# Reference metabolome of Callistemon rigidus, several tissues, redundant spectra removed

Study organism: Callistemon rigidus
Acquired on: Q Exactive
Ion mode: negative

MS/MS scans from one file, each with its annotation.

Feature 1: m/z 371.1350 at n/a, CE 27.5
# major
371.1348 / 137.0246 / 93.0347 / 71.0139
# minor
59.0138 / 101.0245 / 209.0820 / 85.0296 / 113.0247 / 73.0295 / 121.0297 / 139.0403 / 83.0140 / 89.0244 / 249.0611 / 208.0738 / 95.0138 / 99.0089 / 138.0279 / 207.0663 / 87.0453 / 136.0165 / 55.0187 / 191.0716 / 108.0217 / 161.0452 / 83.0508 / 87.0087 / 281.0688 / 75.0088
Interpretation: Ion C17H23O9-, likely [M-H]- of C17H24O9; structure open. (p = 0.97).
Assigned peaks: 371.1348 = precursor; 249.0611 = C9H13O8-; 209.0820 = C11H13O4-; 139.0403 = C7H7O3-; 137.0246 = C7H5O3-; 121.0297 = C7H5O2-; 113.0247 = C5H5O3-; 101.0245 = C4H5O3-; 93.0347 = C6H5O-; 89.0244 = C3H5O3-; 85.0296 = C4H5O2-; 83.0140 = C4H3O2-; 73.0295 = C3H5O2-; 71.0139 = C3H3O2-; 59.0138 = C2H3O2-

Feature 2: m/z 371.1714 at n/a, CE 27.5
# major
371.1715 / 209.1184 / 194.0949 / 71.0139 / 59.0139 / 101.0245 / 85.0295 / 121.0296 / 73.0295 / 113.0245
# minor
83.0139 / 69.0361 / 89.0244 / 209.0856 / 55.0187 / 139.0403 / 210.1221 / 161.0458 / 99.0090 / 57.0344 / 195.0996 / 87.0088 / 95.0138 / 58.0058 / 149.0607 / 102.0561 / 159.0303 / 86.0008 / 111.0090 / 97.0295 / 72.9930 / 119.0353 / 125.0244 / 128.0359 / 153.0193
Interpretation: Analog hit: 2-[4-(3-hydroxybutyl)phenoxy]-6-(hydroxymethyl)oxane-3,4,5-triol | CC(O)CCc1ccc(OC2OC(CO)C(O)C(O)C2O)cc1 | [M-H]- | delta +44.0262 | +C2H4O. 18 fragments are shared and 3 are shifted. Formula C18H28O8, [M-H]-. The scaffold is a hypothesis.
Assigned peaks: 371.1715 = precursor; 209.1184 = C12H17O3-; 161.0458 = C6H9O5-; 159.0303 = C6H7O5-; 139.0403 = C7H7O3-; 125.0244 = C6H5O3-; 119.0353 = C4H7O4-; 113.0245 = C5H5O3-; 111.0090 = C5H3O3-; 101.0245 = C4H5O3-; 99.0090 = C4H3O3-; 97.0295 = C5H5O2-; 95.0138 = C5H3O2-; 89.0244 = C3H5O3-; 87.0088 = C3H3O3-; 85.0295 = C4H5O2-; 83.0139 = C4H3O2-; 73.0295 = C3H5O2-; 72.9930 = C2HO3-; 71.0139 = C3H3O2-; 59.0139 = C2H3O2-; 57.0344 = C3H5O-; 55.0187 = C3H3O-

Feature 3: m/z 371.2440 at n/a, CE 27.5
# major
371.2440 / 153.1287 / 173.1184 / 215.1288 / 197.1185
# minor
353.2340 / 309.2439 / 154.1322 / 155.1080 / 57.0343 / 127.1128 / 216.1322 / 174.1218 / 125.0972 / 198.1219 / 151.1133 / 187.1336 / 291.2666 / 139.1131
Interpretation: Ion formula C20H35O6-; adduct and structure open. (p = 1.00).
Assigned peaks: 371.2440 = precursor; 353.2340 = C20H33O5-; 309.2439 = C19H33O3-; 215.1288 = C11H19O4-; 197.1185 = C11H17O3-; 173.1184 = C9H17O3-; 155.1080 = C9H15O2-; 153.1287 = C10H17O-; 127.1128 = C8H15O-; 57.0343 = C3H5O-

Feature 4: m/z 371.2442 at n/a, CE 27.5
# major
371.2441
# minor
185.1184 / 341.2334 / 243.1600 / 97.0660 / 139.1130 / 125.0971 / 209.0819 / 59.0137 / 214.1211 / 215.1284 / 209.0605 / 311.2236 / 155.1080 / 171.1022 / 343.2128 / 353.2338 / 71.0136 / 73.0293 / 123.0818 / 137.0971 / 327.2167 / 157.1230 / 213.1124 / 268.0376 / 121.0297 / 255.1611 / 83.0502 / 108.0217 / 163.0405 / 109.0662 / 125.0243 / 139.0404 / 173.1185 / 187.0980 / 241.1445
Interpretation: Ion formula C20H35O6-; adduct and structure open. (p = 0.99).
Assigned peaks: 371.2441 = precursor; 353.2338 = C20H33O5-; 343.2128 = C18H31O6-; 341.2334 = C19H33O5-; 311.2236 = C18H31O4-; 255.1611 = C14H23O4-; 243.1600 = C13H23O4-; 241.1445 = C13H21O4-; 215.1284 = C11H19O4-; 187.0980 = C9H15O4-; 185.1184 = C10H17O3-; 173.1185 = C9H17O3-; 171.1022 = C9H15O3-; 163.0405 = C9H7O3-; 157.1230 = C9H17O2-; 155.1080 = C9H15O2-; 139.1130 = C9H15O-; 139.0404 = C7H7O3-; 137.0971 = C9H13O-; 125.0971 = C8H13O-; 125.0243 = C6H5O3-; 123.0818 = C8H11O-; 121.0297 = C7H5O2-; 109.0662 = C7H9O-; 97.0660 = C6H9O-; 83.0502 = C5H7O-; 73.0293 = C3H5O2-; 71.0136 = C3H3O2-; 59.0137 = C2H3O2-

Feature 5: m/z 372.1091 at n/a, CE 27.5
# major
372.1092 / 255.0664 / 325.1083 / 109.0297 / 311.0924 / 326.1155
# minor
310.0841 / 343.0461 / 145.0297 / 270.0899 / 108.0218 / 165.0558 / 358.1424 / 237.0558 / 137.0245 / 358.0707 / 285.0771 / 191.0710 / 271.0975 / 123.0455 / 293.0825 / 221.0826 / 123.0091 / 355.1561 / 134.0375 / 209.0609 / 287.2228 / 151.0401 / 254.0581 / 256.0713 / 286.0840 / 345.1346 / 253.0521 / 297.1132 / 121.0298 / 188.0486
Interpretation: Ion formula probably C19H18NO7-. (p = 0.81).
Assigned peaks: 372.1092 = precursor; 311.0924 = C18H15O5-; 310.0841 = C18H14O5-•; 297.1132 = C18H17O4-; 293.0825 = C18H13O4-; 285.0771 = C16H13O5-; 271.0975 = C16H15O4-; 270.0899 = C16H14O4-•; 255.0664 = C15H11O4-; 254.0581 = C15H10O4-•; 237.0558 = C15H9O3-; 221.0826 = C12H13O4-; 209.0609 = C14H9O2-; 191.0710 = C11H11O3-; 165.0558 = C9H9O3-; 151.0401 = C8H7O3-; 145.0297 = C9H5O2-; 137.0245 = C7H5O3-; 134.0375 = C8H6O2-•; 123.0455 = C7H7O2-; 121.0298 = C7H5O2-; 109.0297 = C6H5O2-; 108.0218 = C6H4O2-•

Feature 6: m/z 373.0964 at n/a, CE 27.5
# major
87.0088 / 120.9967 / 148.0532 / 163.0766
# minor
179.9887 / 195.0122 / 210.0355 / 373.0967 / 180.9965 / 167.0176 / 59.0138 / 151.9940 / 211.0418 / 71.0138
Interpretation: Ion C16H21O8S-; neutral C16H22O8S, RDBE 6; structure open.
Assigned peaks: 373.0967 = precursor; 195.0122 = C9H7O3S-; 180.9965 = C8H5O3S-; 167.0176 = C8H7O2S-; 163.0766 = C10H11O2-; 148.0532 = C9H8O2-•; 120.9967 = C3H5O3S-; 87.0088 = C3H3O3-

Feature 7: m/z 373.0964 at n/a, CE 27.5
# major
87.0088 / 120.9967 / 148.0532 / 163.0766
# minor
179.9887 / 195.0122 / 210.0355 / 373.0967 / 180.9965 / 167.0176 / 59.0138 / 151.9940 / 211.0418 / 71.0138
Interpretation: Best formula C16H22O8S as [M-H]-; not identified further.
Assigned peaks: 373.0967 = precursor; 195.0122 = C9H7O3S-; 180.9965 = C8H5O3S-; 167.0176 = C8H7O2S-; 163.0766 = C10H11O2-; 148.0532 = C9H8O2-•; 120.9967 = C3H5O3S-; 87.0088 = C3H3O3-

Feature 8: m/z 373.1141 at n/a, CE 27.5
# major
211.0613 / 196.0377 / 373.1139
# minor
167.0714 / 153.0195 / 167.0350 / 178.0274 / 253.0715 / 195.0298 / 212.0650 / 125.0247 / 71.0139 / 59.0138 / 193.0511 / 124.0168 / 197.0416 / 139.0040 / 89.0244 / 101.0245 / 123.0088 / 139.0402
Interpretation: Ion C16H21O10-, likely [M-H]- of C16H22O10; structure open. (p = 0.99).
Assigned peaks: 373.1139 = precursor; 253.0715 = C12H13O6-; 211.0613 = C10H11O5-; 196.0377 = C9H8O5-•; 195.0298 = C9H7O5-; 167.0714 = C9H11O3-; 167.0350 = C8H7O4-; 153.0195 = C7H5O4-; 125.0247 = C6H5O3-; 71.0139 = C3H3O2-
